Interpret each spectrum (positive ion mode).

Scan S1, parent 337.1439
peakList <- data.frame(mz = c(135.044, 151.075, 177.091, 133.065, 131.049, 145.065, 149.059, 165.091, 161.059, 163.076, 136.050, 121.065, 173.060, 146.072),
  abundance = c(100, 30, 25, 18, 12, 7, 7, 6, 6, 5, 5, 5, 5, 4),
  assignment = c("C8H7O2+", "C9H11O2+", "C11H13O2+", "C9H9O+", "C9H7O+", "C10H9O+", "C9H9O2+", "C10H13O2+", "C10H9O2+", "C10H11O2+", NA, "C8H9O+", "C11H9O2+", NA))
Result: Ion formula C21H21O4+; adduct and structure open. (p = 0.99). Retention 9.2 min.

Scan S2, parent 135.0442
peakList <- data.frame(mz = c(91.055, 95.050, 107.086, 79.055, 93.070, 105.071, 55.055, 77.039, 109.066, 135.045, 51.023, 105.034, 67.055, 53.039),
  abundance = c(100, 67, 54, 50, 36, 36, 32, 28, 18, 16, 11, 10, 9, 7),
  assignment = c("C7H7+", NA, NA, "C6H7+", NA, NA, NA, "C6H5+", NA, "precursor", "C4H3+", "C7H5O+", NA, "C4H5+"))
Result: Ion formula C8H7O2+; adduct and structure open. (p = 1.00). Retention 9.2 min.

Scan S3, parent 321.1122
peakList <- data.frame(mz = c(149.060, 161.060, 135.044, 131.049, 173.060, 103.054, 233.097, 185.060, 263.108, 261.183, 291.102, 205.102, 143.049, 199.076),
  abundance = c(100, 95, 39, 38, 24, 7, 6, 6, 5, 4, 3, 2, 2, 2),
  assignment = c("C9H9O2+", "C10H9O2+", "C8H7O2+", "C9H7O+", "C11H9O2+", "C8H7+", NA, "C12H9O2+", NA, NA, NA, NA, NA, NA))
Result: Ion formula C20H17O4+; adduct and structure open. (p = 0.99). Retention 9.3 min.

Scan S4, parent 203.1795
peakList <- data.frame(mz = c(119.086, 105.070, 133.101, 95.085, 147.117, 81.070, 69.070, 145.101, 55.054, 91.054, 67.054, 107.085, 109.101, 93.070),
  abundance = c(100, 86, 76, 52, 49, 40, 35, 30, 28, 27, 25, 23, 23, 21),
  assignment = c("C9H11+", "C8H9+", "C10H13+", "C7H11+", "C11H15+", "C6H9+", "C5H9+", "C11H13+", "C4H7+", "C7H7+", "C5H7+", "C8H11+", "C8H13+", "C7H9+"))
Result: Ion formula C15H23+; adduct and structure open. (p = 1.00). Retention 9.3 min.

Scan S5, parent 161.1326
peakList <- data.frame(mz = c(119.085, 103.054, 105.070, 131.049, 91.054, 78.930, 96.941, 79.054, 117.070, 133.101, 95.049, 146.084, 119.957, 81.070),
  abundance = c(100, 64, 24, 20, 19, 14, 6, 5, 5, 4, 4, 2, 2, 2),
  assignment = c("C9H11+", "C8H7+", "C8H9+", NA, "C7H7+", NA, NA, "C6H7+", "C9H9+", "C10H13+", NA, NA, NA, NA))
Result: Ion formula C12H17+; adduct and structure open. (p = 0.96). Retention 9.3 min.

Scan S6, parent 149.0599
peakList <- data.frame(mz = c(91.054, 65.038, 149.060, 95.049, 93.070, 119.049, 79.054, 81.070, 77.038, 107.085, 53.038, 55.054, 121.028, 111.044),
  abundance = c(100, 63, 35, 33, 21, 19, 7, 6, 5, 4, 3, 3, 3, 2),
  assignment = c("C7H7+", "C5H5+", "precursor", "C6H7O+", "C7H9+", "C8H7O+", "C6H7+", NA, "C6H5+", NA, NA, NA, NA, NA))
Result: Ion formula C9H9O2+; adduct and structure open. (p = 1.00). Retention 9.3 min.

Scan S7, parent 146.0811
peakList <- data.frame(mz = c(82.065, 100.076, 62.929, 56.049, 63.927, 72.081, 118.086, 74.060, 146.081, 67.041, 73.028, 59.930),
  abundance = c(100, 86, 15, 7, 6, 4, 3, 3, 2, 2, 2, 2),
  assignment = c("C5H8N+", "C5H10NO+", NA, "C3H6N+", NA, NA, NA, NA, "precursor", NA, NA, NA))
Result: Likely formula C6H11NO3 ([M+H]+, ion C6H12NO3+). (p = 0.99). Retention 9.3 min.
Ranked candidates for C6H11NO3 [M+H]+: 0.37 CN1CC(O)CC1C(=O)O | 0.07 O=C(O)C1CCC(O)CN1 | 0.04 (4-hydroxy-1-methylpyrrolidin-2-yl) formate, CN1CC(O)CC1OC=O | 0.52 something else

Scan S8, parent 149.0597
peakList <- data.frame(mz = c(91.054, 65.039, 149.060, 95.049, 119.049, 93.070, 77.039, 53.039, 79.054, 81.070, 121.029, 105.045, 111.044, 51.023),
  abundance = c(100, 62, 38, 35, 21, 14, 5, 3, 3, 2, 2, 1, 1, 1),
  assignment = c("C7H7+", "C5H5+", "precursor", "C6H7O+", "C8H7O+", "C7H9+", "C6H5+", NA, NA, NA, NA, NA, NA, NA))
Result: Ion formula C9H9O2+; adduct and structure open. (p = 1.00). Retention 9.3 min.

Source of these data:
Species: Piper
Instrument: Orbitrap ID-X
Preparation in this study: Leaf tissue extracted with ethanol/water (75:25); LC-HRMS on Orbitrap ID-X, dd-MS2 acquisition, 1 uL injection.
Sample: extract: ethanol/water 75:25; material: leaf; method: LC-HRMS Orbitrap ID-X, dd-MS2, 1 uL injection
Study: Piper Plants LC-HRMS Screening
Keywords: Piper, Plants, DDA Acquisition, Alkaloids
